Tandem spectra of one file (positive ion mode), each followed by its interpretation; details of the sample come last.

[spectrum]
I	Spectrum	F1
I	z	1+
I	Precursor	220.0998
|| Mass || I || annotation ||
|| 90.0474 || 4 ||  ||
|| 91.0528 || 7 || C7H7+ (loss of C5H7NO3) ||
|| 92.0567 || 4 ||  ||
|| 93.0558 || 8 || C3H9O3+ (loss of C9H5N) ||
|| 94.0645 || 5 || C6H8N+ (loss of C6H6O3) ||
|| 105.0562 || 7 ||  ||
|| 106.0647 || 8 || C7H8N+ (loss of C5H6O3) ||
|| 107.0720 || 4 ||  ||
|| 117.0559 || 16 ||  ||
|| 118.0641 || 28 || C8H8N+ (loss of C4H6O3) ||
|| 119.0722 || 22 ||  ||
|| 120.0800 || 14 || C8H10N+ (loss of C4H4O3) ||
|| 121.0826 || 8 ||  ||
|| 130.0414 || 5 ||  ||
|| 130.0642 || 5 || C9H8N+ (loss of C3H6O3) ||
|| 131.0713 || 7 || C6H11O3+ (loss of C6H3N) ||
|| 133.0520 || 9 ||  ||
|| 134.0562 || 4 ||  ||
|| 145.0526 || 14 ||  ||
|| 146.0349 || 4 ||  ||
|| 146.0597 || 26 || C9H8NO+ (loss of C3H6O2) ||
|| 147.0444 || 5 || C9H7O2+ (loss of C3H7NO) ||
|| 147.0672 || 32 ||  ||
|| 148.0744 || 28 || C9H10NO+ (loss of C3H4O2) ||
|| 149.0806 || 6 ||  ||
|| 163.1210 || 4 ||  ||
|| 174.0548 || 13 || C10H8NO2+ (loss of C2H6O) ||
|| 175.0615 || 17 ||  ||
|| 176.0688 || 16 || C10H10NO2+ (loss of C2H4O) ||
|| 177.0536 || 23 || C10H9O3+ (loss of C2H5N) ||
|| 188.0466 || 9 ||  ||
|| 188.0711 || 5 || C11H10NO2+ (loss of CH4O) ||
|| 203.0567 || 26 ||  ||
|| 204.0648 || 15 || C11H10NO3+ (loss of CH4) ||
|| 205.0729 || 100 ||  ||
|| 206.0761 || 10 ||  ||
Annotation: The ion is C12H14NO3+. (p = 0.92). Elutes at 2.2 min.

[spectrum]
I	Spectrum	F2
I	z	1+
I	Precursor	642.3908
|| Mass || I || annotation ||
|| 86.0966 || 15 || C5H12N+ ||
|| 101.0707 || 14 || C4H9N2O+ ||
|| 187.1070 || 87 || C8H15N2O3+ ||
|| 187.1417 || 14 ||  ||
|| 188.1126 || 8 ||  ||
|| 196.1403 || 20 || C5H18N5O3+ ||
|| 197.1288 || 13 || C10H17N2O2+ ||
|| 201.1222 || 6 || C9H17N2O3+ ||
|| 213.1220 || 15 || C10H17N2O3+ ||
|| 214.1540 || 40 || C10H20N3O2+ ||
|| 224.1382 || 6 || C11H18N3O2+ ||
|| 225.1218 || 14 || C11H17N2O3+ ||
|| 226.1253 || 7 ||  ||
|| 242.1494 || 58 || C11H20N3O3+ ||
|| 243.1580 || 10 ||  ||
|| 282.2252 || 7 ||  ||
|| 300.1910 || 23 ||  ||
|| 307.1767 || 16 ||  ||
|| 308.1627 || 22 ||  ||
|| 325.1866 || 100 ||  ||
|| 326.1880 || 29 ||  ||
|| 343.1959 || 93 ||  ||
|| 344.1935 || 8 ||  ||
|| 394.2490 || 10 ||  ||
|| 410.2782 || 9 ||  ||
|| 412.2599 || 12 ||  ||
|| 420.2575 || 19 ||  ||
|| 428.2910 || 14 ||  ||
|| 438.2687 || 74 ||  ||
|| 439.2726 || 26 ||  ||
|| 456.2827 || 26 ||  ||
|| 457.2826 || 21 ||  ||
|| 602.0236 || 14 ||  ||
|| 624.3754 || 8 || C29H50N7O8+ (loss of H2O) ||
|| 625.3807 || 8 ||  ||
|| 642.3860 || 15 || C29H52N7O9+ precursor ||
Annotation: C29H52N7O9+; most likely C29H51N7O9 as [M+H]+. No structure assigned. (p = 0.93). Elutes at 3.3 min.

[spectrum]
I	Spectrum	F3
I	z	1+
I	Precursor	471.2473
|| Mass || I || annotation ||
|| 79.0564 || 15 ||  ||
|| 91.0551 || 21 || C7H7+ ||
|| 95.0853 || 31 || C7H11+ ||
|| 107.0858 || 22 || C8H11+ ||
|| 109.1012 || 21 || C8H13+ ||
|| 119.0841 || 28 || C9H11+ ||
|| 121.1013 || 29 || C9H13+ ||
|| 133.1011 || 50 || C10H13+ ||
|| 135.1179 || 20 || C10H15+ ||
|| 145.1008 || 51 || C11H13+ ||
|| 147.1172 || 61 || C11H15+ ||
|| 149.1322 || 33 || C11H17+ ||
|| 159.1154 || 35 || C12H15+ ||
|| 161.1318 || 40 || C12H17+ ||
|| 171.1179 || 14 ||  ||
|| 173.1322 || 17 || C13H17+ ||
|| 185.1322 || 15 || C14H17+ ||
|| 187.1461 || 19 || C14H19+ ||
|| 199.1487 || 38 ||  ||
|| 201.1629 || 36 || C15H21+ ||
|| 211.1505 || 15 || C13H23S+ ||
|| 213.1654 || 21 || C13H25S+ ||
|| 215.1802 || 64 ||  ||
|| 225.1621 || 14 || C17H21+ ||
|| 227.1786 || 18 || C17H23+ ||
|| 229.1596 || 17 ||  ||
|| 259.1703 || 17 ||  ||
|| 309.2563 || 100 ||  ||
|| 310.2605 || 23 ||  ||
|| 311.1338 || 13 ||  ||
|| 319.2406 || 20 || C21H35S+ (loss of C3H4O7) ||
|| 337.2538 || 48 ||  ||
|| 355.2622 || 57 || C21H39O2S+ (loss of C3O5) ||
|| 356.2644 || 25 ||  ||
|| 407.2255 || 73 || C23H35O4S+ (loss of CH2O2 + H2O) ||
|| 408.2306 || 22 ||  ||
Annotation: The ion is C24H39O7S+. Likely class: Steroids and steroid derivatives. (p = 0.92). Elutes at 4.7 min.
Chance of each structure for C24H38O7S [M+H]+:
  CC(CCC(=O)O)C1CCC2C3CCC4CC(OS(=O)(=O)O)CCC4(C)C3CC(=O)C12C (in silico) 0.13
  none of these 0.87

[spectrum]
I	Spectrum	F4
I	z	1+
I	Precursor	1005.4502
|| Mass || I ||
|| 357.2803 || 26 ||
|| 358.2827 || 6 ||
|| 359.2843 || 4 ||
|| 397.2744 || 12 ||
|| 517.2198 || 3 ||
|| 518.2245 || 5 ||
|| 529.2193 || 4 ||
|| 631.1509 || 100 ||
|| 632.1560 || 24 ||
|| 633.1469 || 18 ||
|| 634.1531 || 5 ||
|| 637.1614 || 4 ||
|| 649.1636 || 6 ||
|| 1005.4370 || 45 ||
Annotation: The ion is C48H79KNaO14S2+. This ion alone may not settle the call. (p = 0.96). Elutes at 5.0 min.

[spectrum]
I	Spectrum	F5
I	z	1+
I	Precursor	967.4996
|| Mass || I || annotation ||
|| 201.0957 || 4 ||  ||
|| 261.1738 || 4 ||  ||
|| 293.2302 || 4 ||  ||
|| 357.2783 || 25 ||  ||
|| 358.2836 || 7 ||  ||
|| 359.2814 || 4 ||  ||
|| 379.2648 || 13 ||  ||
|| 397.2717 || 100 ||  ||
|| 398.2749 || 33 ||  ||
|| 399.2768 || 6 ||  ||
|| 490.2805 || 5 ||  ||
|| 495.2378 || 40 ||  ||
|| 496.2477 || 7 ||  ||
|| 497.2455 || 8 ||  ||
|| 513.2346 || 6 ||  ||
|| 517.2204 || 11 ||  ||
|| 518.2236 || 7 ||  ||
|| 529.2098 || 4 ||  ||
|| 727.3311 || 4 ||  ||
|| 733.8198 || 4 ||  ||
|| 771.5438 || 6 ||  ||
|| 903.5439 || 4 || C48H80NaO14+ (loss of S2) ||
|| 963.5759 || 4 ||  ||
Annotation: The ion is C48H80NaO14S2+. Likely class: Steroids and steroid derivatives. (p = 1.00). Elutes at 5.0 min.
Chance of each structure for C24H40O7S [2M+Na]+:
  CC(CCC(=O)O)C1CCC2C3CCC4CC(OS(=O)(=O)O)CCC4(C)C3CC(O)C12C 0.17
  Ursodeoxycholic acid 3-sulfate, CC(CCC(=O)O)C1CCC2C3C(O)CC4CC(OS(=O)(=O)O)CCC4(C)C3CCC12C 0.04
  none of these 0.79

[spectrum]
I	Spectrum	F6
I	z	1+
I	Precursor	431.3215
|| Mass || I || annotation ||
|| 67.0527 || 4 || C5H7+ ||
|| 91.0534 || 4 || C7H7+ ||
|| 95.0853 || 10 || C7H11+ ||
|| 107.0845 || 11 || C8H11+ ||
|| 109.1010 || 10 || C8H13+ ||
|| 113.0601 || 5 || C6H9O2+ ||
|| 119.0842 || 9 || C9H11+ ||
|| 121.1001 || 16 || C9H13+ ||
|| 131.0848 || 7 || C10H11+ ||
|| 133.1007 || 17 || C10H13+ ||
|| 143.0831 || 6 || C11H11+ ||
|| 145.0998 || 12 || C11H13+ ||
|| 147.1154 || 27 || C11H15+ ||
|| 148.1168 || 6 ||  ||
|| 149.0973 || 5 ||  ||
|| 151.1134 || 4 ||  ||
|| 157.1006 || 42 || C12H13+ ||
|| 158.1039 || 8 ||  ||
|| 159.1166 || 24 || C12H15+ ||
|| 161.1309 || 8 || C12H17+ ||
|| 171.1160 || 6 || C13H15+ ||
|| 173.1287 || 8 ||  ||
|| 175.1122 || 13 || C12H15O+ ||
|| 185.1347 || 4 ||  ||
|| 197.1322 || 6 || C15H17+ ||
|| 211.1496 || 13 ||  ||
|| 225.1652 || 6 || C17H21+ ||
|| 251.1791 || 5 ||  ||
|| 253.1957 || 100 || C19H25+ (loss of C8H18O4) ||
|| 254.1962 || 16 ||  ||
|| 255.2056 || 5 ||  ||
|| 271.2054 || 89 || C19H27O+ (loss of C8H16O3) ||
|| 272.2104 || 21 ||  ||
|| 273.2271 || 4 ||  ||
|| 413.3069 || 9 || C27H41O3+ (loss of H2O) ||
|| 414.3060 || 5 ||  ||
Annotation: C27H43O4+; most likely C27H42O4 as [M+H]+. No structure assigned. Likely class: Steroids and steroid derivatives. (p = 0.97). Elutes at 6.7 min.

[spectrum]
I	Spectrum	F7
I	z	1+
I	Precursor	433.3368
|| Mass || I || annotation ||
|| 81.0702 || 5 || C6H9+ ||
|| 91.0543 || 4 ||  ||
|| 93.0700 || 3 ||  ||
|| 95.0860 || 8 || C7H11+ ||
|| 107.0830 || 4 ||  ||
|| 113.0600 || 4 || C6H9O2+ ||
|| 119.0827 || 4 ||  ||
|| 135.1163 || 5 || C10H15+ ||
|| 137.0948 || 4 || C9H13O+ ||
|| 145.1017 || 6 || C11H13+ ||
|| 147.1151 || 19 || C11H15+ ||
|| 148.1202 || 4 ||  ||
|| 159.1143 || 11 || C12H15+ ||
|| 161.1357 || 12 ||  ||
|| 163.1110 || 4 || C11H15O+ ||
|| 173.1328 || 10 || C13H17+ ||
|| 175.1475 || 6 || C13H19+ ||
|| 199.1468 || 7 || C15H19+ ||
|| 201.1629 || 5 || C15H21+ ||
|| 215.1803 || 4 || C16H23+ ||
|| 227.1785 || 4 ||  ||
|| 255.2110 || 100 || C19H27+ (loss of C8H18O4) ||
|| 256.2138 || 19 ||  ||
|| 271.2039 || 6 || C19H27O+ (loss of C8H18O3) ||
|| 273.2207 || 78 || C19H29O+ (loss of C8H16O3) ||
|| 274.2233 || 16 ||  ||
|| 289.2159 || 6 || C19H29O2+ (loss of C8H16O2) ||
|| 292.1412 || 4 ||  ||
|| 293.2295 || 5 ||  ||
|| 357.2751 || 7 || C24H37O2+ (loss of C3H8O2) ||
|| 415.3189 || 9 || C27H43O3+ (loss of H2O) ||
|| 416.3347 || 3 ||  ||
Annotation: C27H45O4+; most likely C27H44O4 as [M+H]+. No structure assigned. (p = 0.96). Elutes at 7.1 min.

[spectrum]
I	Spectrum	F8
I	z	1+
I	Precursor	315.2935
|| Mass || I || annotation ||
|| 67.0531 || 26 || C5H7+ ||
|| 69.0689 || 40 || C5H9+ ||
|| 70.0733 || 5 ||  ||
|| 71.0866 || 9 || C5H11+ ||
|| 77.0372 || 7 || C6H5+ ||
|| 79.0533 || 36 || C6H7+ ||
|| 81.0687 || 54 || C6H9+ ||
|| 82.0714 || 6 ||  ||
|| 83.0851 || 70 || C6H11+ ||
|| 91.0537 || 16 || C7H7+ ||
|| 93.0690 || 71 || C7H9+ ||
|| 95.0848 || 74 || C7H11+ ||
|| 97.0638 || 36 || C6H9O+ ||
|| 97.1014 || 39 || C7H13+ ||
|| 98.1043 || 12 ||  ||
|| 107.0843 || 54 || C8H11+ ||
|| 108.0890 || 10 ||  ||
|| 109.1013 || 29 || C8H13+ ||
|| 110.9744 || 8 ||  ||
|| 111.0807 || 26 || C7H11O+ ||
|| 111.1170 || 11 || C8H15+ ||
|| 115.0754 || 8 || C6H11O2+ ||
|| 121.1012 || 100 || C9H13+ (loss of C10H26O3) ||
|| 122.1033 || 6 ||  ||
|| 123.1164 || 24 || C9H15+ (loss of C10H24O3) ||
|| 125.0952 || 30 || C8H13O+ (loss of C11H26O2) ||
|| 135.1166 || 54 || C10H15+ (loss of C9H24O3) ||
|| 136.1212 || 5 ||  ||
|| 139.1125 || 12 || C9H15O+ (loss of C10H24O2) ||
|| 149.1320 || 27 || C11H17+ (loss of C8H22O3) ||
|| 153.1253 || 7 || C10H17O+ (loss of C9H22O2) ||
|| 163.1477 || 21 || C12H19+ (loss of C7H20O3) ||
|| 177.1623 || 10 ||  ||
|| 191.1783 || 13 ||  ||
|| 247.2449 || 11 ||  ||
|| 265.2502 || 10 || C18H33O+ (loss of CH6O2) ||
Annotation: C19H39O3+; most likely C19H38O3 as [M+H]+. No structure assigned. (p = 0.91). Elutes at 8.1 min.

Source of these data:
Organism or sample type: Homo sapiens
Instrument: maXis
Study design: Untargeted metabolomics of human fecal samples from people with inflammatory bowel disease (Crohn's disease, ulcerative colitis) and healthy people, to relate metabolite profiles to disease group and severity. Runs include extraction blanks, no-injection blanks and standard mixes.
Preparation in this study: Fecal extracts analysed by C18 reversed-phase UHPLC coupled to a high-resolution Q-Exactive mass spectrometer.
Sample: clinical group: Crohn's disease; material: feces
Dataset: IBD Severity Part 2 Human Samples
